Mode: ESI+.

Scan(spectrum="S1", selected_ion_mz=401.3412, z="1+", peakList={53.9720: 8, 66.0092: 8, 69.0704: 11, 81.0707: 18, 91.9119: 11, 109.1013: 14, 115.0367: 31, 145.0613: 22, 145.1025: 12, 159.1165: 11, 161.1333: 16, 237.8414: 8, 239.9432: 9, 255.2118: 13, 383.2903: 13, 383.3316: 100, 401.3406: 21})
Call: Composition C27H45O2+; not identified further. (p = 0.98). RT 6.0 min.
Peaks: 401.3406 C27H45O2+ (precursor); 383.3316 C27H43O+ loss of H2O; 255.2118 C19H27+ loss of C8H18O2; 161.1333 C12H17+; 159.1165 C12H15+; 109.1013 C8H13+; 81.0707 C6H9+; 69.0704 C5H9+
Chance of each structure: 25-epoxycholesterol, CC(CCC1OC1(C)C)C1CCC2C3CC=C4CC(O)CCC4(C)C3CCC12C as [M+H]+ (0.13); 20,22-dihydroxycholesterol, CC(C)CCC(O)C(C)(O)C1CCC2C3CC=C4CC(O)CCC4(C)C3CCC21C as [M+H-H2O]+ (0.06); CC1=C(CCC(C)C)OCC23CCC4C(CCC5CC(O)CCC54C)C2CCC13 as [M+H]+ (0.03); none of these (0.78)

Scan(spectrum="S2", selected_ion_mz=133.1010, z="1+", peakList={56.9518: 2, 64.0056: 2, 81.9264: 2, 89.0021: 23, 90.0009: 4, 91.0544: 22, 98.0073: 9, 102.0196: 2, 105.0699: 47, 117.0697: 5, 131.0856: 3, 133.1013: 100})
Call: Composition C10H13+; not identified further. (p = 1.00). RT 5.8 min.
Peaks: 133.1013 C10H13+ (precursor); 117.0697 C9H9+ loss of CH4; 105.0699 C8H9+ loss of C2H4; 91.0544 C7H7+ loss of C3H6

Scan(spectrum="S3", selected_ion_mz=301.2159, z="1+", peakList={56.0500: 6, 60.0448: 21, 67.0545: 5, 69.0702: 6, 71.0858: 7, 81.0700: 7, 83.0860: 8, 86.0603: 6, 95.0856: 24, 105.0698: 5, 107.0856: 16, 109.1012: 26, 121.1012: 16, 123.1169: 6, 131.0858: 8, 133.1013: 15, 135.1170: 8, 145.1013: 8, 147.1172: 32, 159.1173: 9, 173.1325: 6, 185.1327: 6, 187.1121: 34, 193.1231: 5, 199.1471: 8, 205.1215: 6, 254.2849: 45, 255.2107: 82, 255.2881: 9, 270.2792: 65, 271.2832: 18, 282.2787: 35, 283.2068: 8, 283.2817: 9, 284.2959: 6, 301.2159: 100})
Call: Composition C20H29O2+; not identified further. (p = 1.00). RT 6.2 min.
Peaks: 301.2159 C20H29O2+ (precursor); 283.2068 C20H27O+ loss of H2O; 255.2107 C19H27+ loss of CH2O2; 193.1231 C12H17O2+ loss of C8H12; 187.1121 C13H15O+ loss of C7H14O; 185.1327 C14H17+ loss of C6H12O2; 173.1325 C13H17+ loss of C7H12O2; 159.1173 C12H15+ loss of C8H14O2; 147.1172 C11H15+ loss of C9H14O2; 145.1013 C11H13+ loss of C9H16O2; 135.1170 C10H15+ loss of C10H14O2; 133.1013 C10H13+ loss of C10H16O2; 131.0858 C10H11+ loss of C10H18O2; 123.1169 C9H15+ loss of C11H14O2; 121.1012 C9H13+ loss of C11H16O2; 109.1012 C8H13+ loss of C12H16O2; 107.0856 C8H11+ loss of C12H18O2; 105.0698 C8H9+ loss of C12H20O2; 95.0856 C7H11+; 83.0860 C6H11+; 81.0700 C6H9+; 71.0858 C5H11+; 69.0702 C5H9+; 67.0545 C5H7+

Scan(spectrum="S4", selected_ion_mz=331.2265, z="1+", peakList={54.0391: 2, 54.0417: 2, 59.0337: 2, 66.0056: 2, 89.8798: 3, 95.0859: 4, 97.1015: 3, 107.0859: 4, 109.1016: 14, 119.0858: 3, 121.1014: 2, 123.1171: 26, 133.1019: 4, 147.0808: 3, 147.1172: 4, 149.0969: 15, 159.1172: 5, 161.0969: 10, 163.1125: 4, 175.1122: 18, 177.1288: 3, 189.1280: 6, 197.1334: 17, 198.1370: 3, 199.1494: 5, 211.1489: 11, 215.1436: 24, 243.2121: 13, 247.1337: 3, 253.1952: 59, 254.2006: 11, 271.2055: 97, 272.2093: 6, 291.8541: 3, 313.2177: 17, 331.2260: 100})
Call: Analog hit: 7-hydroxy-1,4a-dimethyl-9-oxo-7-propan-2-yl-2,3,4,4b,5,6,10,10a-octahydrophenanthrene-1-carboxylic acid | CC(C)C1(O)C=C2C(=O)CC3C(C)(C(=O)O)CCCC3(C)C2CC1 | [M+H-H2O]+ | delta +14.0157 | +CH2. Ion formula C21H31O3+. Likely change: one more CH2 (methylated form or homolog). Treat the relationship as a lead only. RT 5.8 min.
Peaks: 331.2260 C21H31O3+ (precursor); 313.2177 C21H29O2+ loss of H2O; 271.2055 C19H27O+ loss of C2H4O2; 253.1952 C19H25+ loss of C2H6O3; 247.1337 C15H19O3+ loss of C6H12; 243.2121 C18H27+ loss of C3H4O3; 215.1436 C15H19O+ loss of C6H12O2; 211.1489 C16H19+ loss of C5H12O3; 199.1494 C15H19+ loss of C6H12O3; 197.1334 C15H17+ loss of C6H14O3; 189.1280 C13H17O+ loss of C8H14O2; 175.1122 C12H15O+ loss of C9H16O2; 163.1125 C11H15O+ loss of C10H16O2; 161.0969 C11H13O+ loss of C10H18O2; 159.1172 C12H15+ loss of C9H16O3; 149.0969 C10H13O+ loss of C11H18O2; 147.1172 C11H15+ loss of C10H16O3; 147.0808 C10H11O+ loss of C11H20O2; 133.1019 C10H13+ loss of C11H18O3; 123.1171 C9H15+; 121.1014 C9H13+; 119.0858 C9H11+; 109.1016 C8H13+; 107.0859 C8H11+; 95.0859 C7H11+

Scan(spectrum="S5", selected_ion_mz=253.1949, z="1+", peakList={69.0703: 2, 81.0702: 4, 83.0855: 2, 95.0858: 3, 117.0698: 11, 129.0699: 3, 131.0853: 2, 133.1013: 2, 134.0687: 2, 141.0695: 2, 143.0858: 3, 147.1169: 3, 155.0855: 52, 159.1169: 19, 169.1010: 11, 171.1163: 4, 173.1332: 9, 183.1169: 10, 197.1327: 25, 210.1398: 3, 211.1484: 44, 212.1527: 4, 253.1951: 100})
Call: Composition C19H25+; not identified further. (p = 1.00). RT 5.9 min.
Peaks: 253.1951 C19H25+ (precursor); 211.1484 C16H19+ loss of C3H6; 197.1327 C15H17+ loss of C4H8; 183.1169 C14H15+ loss of C5H10; 173.1332 C13H17+ loss of C6H8; 171.1163 C13H15+ loss of C6H10; 169.1010 C13H13+ loss of C6H12; 159.1169 C12H15+ loss of C7H10; 155.0855 C12H11+ loss of C7H14; 147.1169 C11H15+ loss of C8H10; 143.0858 C11H11+ loss of C8H14; 141.0695 C11H9+ loss of C8H16; 133.1013 C10H13+ loss of C9H12; 129.0699 C10H9+ loss of C9H16; 117.0698 C9H9+ loss of C10H16; 95.0858 C7H11+ loss of C12H14; 83.0855 C6H11+ loss of C13H14; 81.0702 C6H9+ loss of C13H16

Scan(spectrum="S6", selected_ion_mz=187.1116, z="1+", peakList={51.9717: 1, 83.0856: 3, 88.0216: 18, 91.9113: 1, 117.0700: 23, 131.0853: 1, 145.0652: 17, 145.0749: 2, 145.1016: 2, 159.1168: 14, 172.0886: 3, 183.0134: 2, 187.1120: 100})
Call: Composition C13H15O+; not identified further. (p = 0.99). RT 6.1 min.
Peaks: 187.1120 C13H15O+ (precursor); 172.0886 C12H12O+•; 159.1168 C12H15+ loss of CO; 145.1016 C11H13+ loss of C2H2O; 145.0652 C10H9O+ loss of C3H6; 131.0853 C10H11+ loss of C3H4O; 117.0700 C9H9+ loss of C4H6O; 83.0856 C6H11+ loss of C7H4O

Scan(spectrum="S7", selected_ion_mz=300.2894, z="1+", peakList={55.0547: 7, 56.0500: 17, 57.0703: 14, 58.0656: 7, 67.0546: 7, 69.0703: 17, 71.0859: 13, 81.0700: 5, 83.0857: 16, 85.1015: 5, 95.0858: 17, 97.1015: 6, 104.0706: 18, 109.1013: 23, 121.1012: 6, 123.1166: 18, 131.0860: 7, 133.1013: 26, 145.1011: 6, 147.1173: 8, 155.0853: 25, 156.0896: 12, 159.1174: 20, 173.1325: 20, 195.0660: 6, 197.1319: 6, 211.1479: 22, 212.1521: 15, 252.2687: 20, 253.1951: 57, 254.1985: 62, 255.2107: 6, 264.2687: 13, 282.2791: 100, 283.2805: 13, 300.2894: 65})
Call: C18H38NO2+; most likely C18H37NO2 as [M+H]+. No structure assigned. (p = 0.91). RT 5.9 min.
Peaks: 300.2894 C18H38NO2+ (precursor); 282.2791 C18H36NO+ loss of H2O; 264.2687 C18H34N+ loss of 2 H2O; 252.2687 C17H34N+ loss of CH4O2; 147.1173 C11H15+ loss of C7H23NO2; 133.1013 C10H13+ loss of C8H25NO2; 123.1166 C9H15+ loss of C9H23NO2; 121.1012 C9H13+ loss of C9H25NO2; 109.1013 C8H13+ loss of C10H25NO2; 104.0706 C4H10NO2+ loss of C14H28; 97.1015 C7H13+; 95.0858 C7H11+; 85.1015 C6H13+; 83.0857 C6H11+; 81.0700 C6H9+; 71.0859 C5H11+; 69.0703 C5H9+; 67.0546 C5H7+; 58.0656 C3H8N+; 57.0703 C4H9+; 56.0500 C3H6N+; 55.0547 C4H7+

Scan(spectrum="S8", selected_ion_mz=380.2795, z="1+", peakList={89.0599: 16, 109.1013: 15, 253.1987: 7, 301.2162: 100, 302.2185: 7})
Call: Composition C22H38NO4+; not identified further. (p = 0.96). RT 6.3 min.
Peaks: 301.2162 C20H29O2+ loss of C2H9NO2; 109.1013 C8H13+

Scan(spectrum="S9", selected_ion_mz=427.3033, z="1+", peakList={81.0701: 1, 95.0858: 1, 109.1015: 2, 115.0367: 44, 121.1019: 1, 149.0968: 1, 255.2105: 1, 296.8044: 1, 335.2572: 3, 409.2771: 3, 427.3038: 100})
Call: C22H44NaO6+; most likely C22H44O6 as [M+Na]+. No structure assigned. (p = 0.96). RT 6.3 min.
Peaks: 427.3038 C22H44NaO6+ (precursor); 115.0367 C3H8NaO3+; 109.1015 C8H13+

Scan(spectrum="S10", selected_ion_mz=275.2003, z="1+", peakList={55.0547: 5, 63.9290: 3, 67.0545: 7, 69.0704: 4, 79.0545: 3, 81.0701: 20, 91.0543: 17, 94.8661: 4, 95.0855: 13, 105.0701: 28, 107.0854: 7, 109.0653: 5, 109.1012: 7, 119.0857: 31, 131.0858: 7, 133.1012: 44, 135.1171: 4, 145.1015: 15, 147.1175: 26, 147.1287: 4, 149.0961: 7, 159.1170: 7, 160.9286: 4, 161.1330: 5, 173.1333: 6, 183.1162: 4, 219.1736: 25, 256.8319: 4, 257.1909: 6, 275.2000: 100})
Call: Composition C18H27O2+; not identified further. Likely class: Fatty Acyls. (p = 1.00). RT 6.2 min.
Peaks: 275.2000 C18H27O2+ (precursor); 257.1909 C18H25O+ loss of H2O; 219.1736 C15H23O+ loss of C3H4O; 173.1333 C13H17+ loss of C5H10O2; 161.1330 C12H17+ loss of C6H10O2; 159.1170 C12H15+ loss of C6H12O2; 149.0961 C10H13O+ loss of C8H14O; 147.1175 C11H15+ loss of C7H12O2; 145.1015 C11H13+ loss of C7H14O2; 135.1171 C10H15+ loss of C8H12O2; 133.1012 C10H13+ loss of C8H14O2; 131.0858 C10H11+ loss of C8H16O2; 119.0857 C9H11+ loss of C9H16O2; 109.1012 C8H13+ loss of C10H14O2; 109.0653 C7H9O+ loss of C11H18O; 107.0854 C8H11+ loss of C10H16O2; 105.0701 C8H9+ loss of C10H18O2; 95.0855 C7H11+ loss of C11H16O2; 91.0543 C7H7+ loss of C11H20O2; 81.0701 C6H9+ loss of C12H18O2; 79.0545 C6H7+ loss of C12H20O2; 69.0704 C5H9+; 67.0545 C5H7+; 55.0547 C4H7+

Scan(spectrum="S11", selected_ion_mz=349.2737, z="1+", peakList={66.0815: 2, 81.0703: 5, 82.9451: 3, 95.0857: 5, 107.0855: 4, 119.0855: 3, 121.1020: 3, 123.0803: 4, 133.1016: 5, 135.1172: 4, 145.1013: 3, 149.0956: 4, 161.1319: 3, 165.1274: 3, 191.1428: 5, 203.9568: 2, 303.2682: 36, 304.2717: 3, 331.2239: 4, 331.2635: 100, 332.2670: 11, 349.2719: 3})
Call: Composition C22H37O3+; not identified further. (p = 1.00). RT 6.0 min.
Peaks: 349.2719 C22H37O3+ (precursor); 331.2635 C22H35O2+ loss of H2O; 303.2682 C21H35O+ loss of CH2O2; 191.1428 C13H19O+ loss of C9H18O2; 149.0956 C10H13O+; 135.1172 C10H15+; 133.1016 C10H13+; 95.0857 C7H11+; 81.0703 C6H9+

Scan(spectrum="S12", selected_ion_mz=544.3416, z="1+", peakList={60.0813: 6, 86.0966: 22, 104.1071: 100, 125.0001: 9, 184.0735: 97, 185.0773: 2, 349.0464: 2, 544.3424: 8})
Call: Level 3: LPC 20:4 | C28H50NO7P | [M+H]+. RT 6.0 min.
Peaks: 544.3424 C28H51NO7P+ (precursor); 184.0735 C5H15NO4P+; 125.0001 C2H6O4P+; 104.1071 C5H14NO+; 86.0966 C5H12N+; 60.0813 C3H10N+

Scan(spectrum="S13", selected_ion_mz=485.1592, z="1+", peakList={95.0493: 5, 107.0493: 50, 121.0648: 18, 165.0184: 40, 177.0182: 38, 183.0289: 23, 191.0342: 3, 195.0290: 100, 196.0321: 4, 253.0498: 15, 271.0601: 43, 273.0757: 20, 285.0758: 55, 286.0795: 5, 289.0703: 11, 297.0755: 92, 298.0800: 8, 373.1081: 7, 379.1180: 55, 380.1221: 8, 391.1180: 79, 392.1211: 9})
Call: C29H25O7+; most likely C29H24O7 as [M+H]+. No structure assigned. Likely class: Diarylheptanoids. (p = 1.00). RT 5.8 min.
Peaks: 391.1180 C23H19O6+ loss of C6H6O; 379.1180 C22H19O6+ loss of C7H6O; 373.1081 C23H17O5+ loss of C6H8O2; 297.0755 C17H13O5+ loss of C12H12O2; 289.0703 C15H13O6+ loss of C14H12O; 285.0758 C16H13O5+; 273.0757 C15H13O5+; 271.0601 C15H11O5+; 253.0498 C15H9O4+; 195.0290 C9H7O5+; 183.0289 C8H7O5+; 177.0182 C9H5O4+; 165.0184 C8H5O4+; 121.0648 C8H9O+; 107.0493 C7H7O+; 95.0493 C6H7O+

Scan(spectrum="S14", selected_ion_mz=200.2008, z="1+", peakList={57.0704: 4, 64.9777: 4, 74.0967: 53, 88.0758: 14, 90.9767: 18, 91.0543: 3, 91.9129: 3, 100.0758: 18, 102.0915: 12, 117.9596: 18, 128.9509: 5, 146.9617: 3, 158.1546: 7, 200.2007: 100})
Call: C12H26NO+; most likely C12H25NO as [M+H]+. No structure assigned. (p = 0.95). RT 6.0 min.
Peaks: 200.2007 C12H26NO+ (precursor); 158.1546 C9H20NO+ loss of C3H6; 102.0915 C5H12NO+ loss of C7H14; 100.0758 C5H10NO+ loss of C7H16; 88.0758 C4H10NO+ loss of C8H16; 74.0967 C4H12N+ loss of C8H14O; 57.0704 C4H9+ loss of C8H17NO
Chance of each structure for C12H25NO [M+H]+: N,N-diethyloctanamide, CCCCCCCC(=O)N(CC)CC (0.34); N-methyl-N-propyloctanamide, CCCCCCCC(=O)N(C)CCC (0.08); Dodecanamide, CCCCCCCCCCCC(N)=O (0.03); none of these (0.55)

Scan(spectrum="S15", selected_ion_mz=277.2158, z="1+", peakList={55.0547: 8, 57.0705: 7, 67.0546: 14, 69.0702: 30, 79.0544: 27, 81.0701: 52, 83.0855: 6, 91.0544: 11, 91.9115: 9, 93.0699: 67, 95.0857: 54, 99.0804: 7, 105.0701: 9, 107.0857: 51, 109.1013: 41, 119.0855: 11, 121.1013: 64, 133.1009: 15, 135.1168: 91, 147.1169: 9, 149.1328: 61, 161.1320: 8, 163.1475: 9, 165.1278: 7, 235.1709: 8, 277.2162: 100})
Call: C18H30O3, seen as [M+H-H2O]+: FA 18:3;O. Class: fatty acid. RT 6.0 min.
Peaks: 277.2162 C18H29O2+ (precursor); 163.1475 C12H19+ loss of C6H10O2; 161.1320 C12H17+ loss of C6H12O2; 149.1328 C11H17+ loss of C7H12O2; 147.1169 C11H15+ loss of C7H14O2; 135.1168 C10H15+ loss of C8H14O2; 133.1009 C10H13+ loss of C8H16O2; 121.1013 C9H13+ loss of C9H16O2; 119.0855 C9H11+ loss of C9H18O2; 109.1013 C8H13+ loss of C10H16O2; 107.0857 C8H11+ loss of C10H18O2; 105.0701 C8H9+ loss of C10H20O2; 95.0857 C7H11+ loss of C11H18O2; 93.0699 C7H9+ loss of C11H20O2; 91.0544 C7H7+ loss of C11H22O2; 83.0855 C6H11+ loss of C12H18O2; 81.0701 C6H9+ loss of C12H20O2; 79.0544 C6H7+ loss of C12H22O2; 69.0702 C5H9+; 67.0546 C5H7+; 57.0705 C4H9+; 55.0547 C4H7+

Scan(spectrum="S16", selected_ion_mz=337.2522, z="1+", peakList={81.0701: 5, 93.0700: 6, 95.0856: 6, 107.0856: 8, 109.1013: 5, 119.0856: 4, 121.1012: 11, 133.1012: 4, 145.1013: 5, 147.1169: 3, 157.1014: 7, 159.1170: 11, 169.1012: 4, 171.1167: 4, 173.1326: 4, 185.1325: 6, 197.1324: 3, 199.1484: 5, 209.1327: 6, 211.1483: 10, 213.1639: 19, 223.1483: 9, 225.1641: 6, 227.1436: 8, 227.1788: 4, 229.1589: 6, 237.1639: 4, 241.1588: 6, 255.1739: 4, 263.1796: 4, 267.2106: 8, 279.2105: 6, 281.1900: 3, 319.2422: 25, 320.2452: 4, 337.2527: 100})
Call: Composition C24H33O+; not identified further. (p = 0.99). RT 5.8 min.
Peaks: 337.2527 C24H33O+ (precursor); 319.2422 C24H31+ loss of H2O; 281.1900 C20H25O+ loss of C4H8; 279.2105 C21H27+ loss of C3H6O; 267.2106 C20H27+ loss of C4H6O; 263.1796 C20H23+ loss of C4H10O; 255.1739 C18H23O+ loss of C6H10; 241.1588 C17H21O+ loss of C7H12; 237.1639 C18H21+ loss of C6H12O; 229.1589 C16H21O+ loss of C8H12; 227.1788 C17H23+ loss of C7H10O; 227.1436 C16H19O+ loss of C8H14; 225.1641 C17H21+ loss of C7H12O; 223.1483 C17H19+ loss of C7H14O; 213.1639 C16H21+ loss of C8H12O; 211.1483 C16H19+ loss of C8H14O; 209.1327 C16H17+ loss of C8H16O; 199.1484 C15H19+ loss of C9H14O; 197.1324 C15H17+ loss of C9H16O; 185.1325 C14H17+ loss of C10H16O; 173.1326 C13H17+ loss of C11H16O; 171.1167 C13H15+ loss of C11H18O; 169.1012 C13H13+ loss of C11H20O; 159.1170 C12H15+ loss of C12H18O; 157.1014 C12H13+ loss of C12H20O; 147.1169 C11H15+ loss of C13H18O; 145.1013 C11H13+ loss of C13H20O; 133.1012 C10H13+; 121.1012 C9H13+; 119.0856 C9H11+; 109.1013 C8H13+; 107.0856 C8H11+; 95.0856 C7H11+; 93.0700 C7H9+; 81.0701 C6H9+

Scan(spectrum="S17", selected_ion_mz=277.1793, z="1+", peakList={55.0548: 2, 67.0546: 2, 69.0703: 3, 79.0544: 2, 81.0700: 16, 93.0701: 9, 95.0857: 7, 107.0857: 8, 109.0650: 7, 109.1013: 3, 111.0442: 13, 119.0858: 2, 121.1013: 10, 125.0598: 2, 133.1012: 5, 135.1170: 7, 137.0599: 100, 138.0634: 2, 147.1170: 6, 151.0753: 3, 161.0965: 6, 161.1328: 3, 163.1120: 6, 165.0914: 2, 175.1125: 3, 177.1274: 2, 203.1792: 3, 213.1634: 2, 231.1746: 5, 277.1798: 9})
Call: Composition C17H25O3+; not identified further. (p = 1.00). RT 5.8 min.
Peaks: 277.1798 C17H25O3+ (precursor); 231.1746 C16H23O+ loss of CH2O2; 163.1120 C11H15O+ loss of C6H10O2; 161.0965 C11H13O+ loss of C6H12O2; 147.1170 C11H15+ loss of C6H10O3; 137.0599 C8H9O2+ loss of C9H16O; 135.1170 C10H15+ loss of C7H10O3; 133.1012 C10H13+ loss of C7H12O3; 121.1013 C9H13+ loss of C8H12O3; 111.0442 C6H7O2+ loss of C11H18O; 109.0650 C7H9O+ loss of C10H16O2; 107.0857 C8H11+ loss of C9H14O3; 95.0857 C7H11+ loss of C10H14O3; 93.0701 C7H9+ loss of C10H16O3; 81.0700 C6H9+ loss of C11H16O3

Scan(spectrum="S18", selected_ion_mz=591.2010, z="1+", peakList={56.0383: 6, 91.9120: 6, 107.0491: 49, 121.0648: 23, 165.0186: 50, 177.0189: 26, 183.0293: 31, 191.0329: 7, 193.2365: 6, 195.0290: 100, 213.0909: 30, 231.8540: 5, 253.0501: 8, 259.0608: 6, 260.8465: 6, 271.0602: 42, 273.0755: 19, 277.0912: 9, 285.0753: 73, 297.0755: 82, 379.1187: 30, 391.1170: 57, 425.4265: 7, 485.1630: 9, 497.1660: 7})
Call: C36H31O8+; most likely C36H30O8 as [M+H]+. No structure assigned. Likely class: Diarylheptanoids. (p = 0.96). RT 5.9 min.
Peaks: 391.1170 C23H19O6+; 379.1187 C22H19O6+; 297.0755 C17H13O5+; 285.0753 C16H13O5+; 277.0912 C11H17O8+; 273.0755 C15H13O5+; 271.0602 C15H11O5+; 259.0608 C14H11O5+; 253.0501 C15H9O4+; 213.0909 C14H13O2+; 195.0290 C9H7O5+; 183.0293 C8H7O5+; 177.0189 C9H5O4+; 165.0186 C8H5O4+; 121.0648 C8H9O+; 107.0491 C7H7O+

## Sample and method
Organism or sample type: Rattus norvegicus
Instrument: Q Exactive
Study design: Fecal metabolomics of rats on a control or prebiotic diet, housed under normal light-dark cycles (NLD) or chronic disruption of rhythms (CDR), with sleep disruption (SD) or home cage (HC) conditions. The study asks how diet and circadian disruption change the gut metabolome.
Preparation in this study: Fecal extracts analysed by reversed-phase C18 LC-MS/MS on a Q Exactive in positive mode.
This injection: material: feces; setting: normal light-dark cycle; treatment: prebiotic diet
Data set: ONR Primary - Rat - fecal
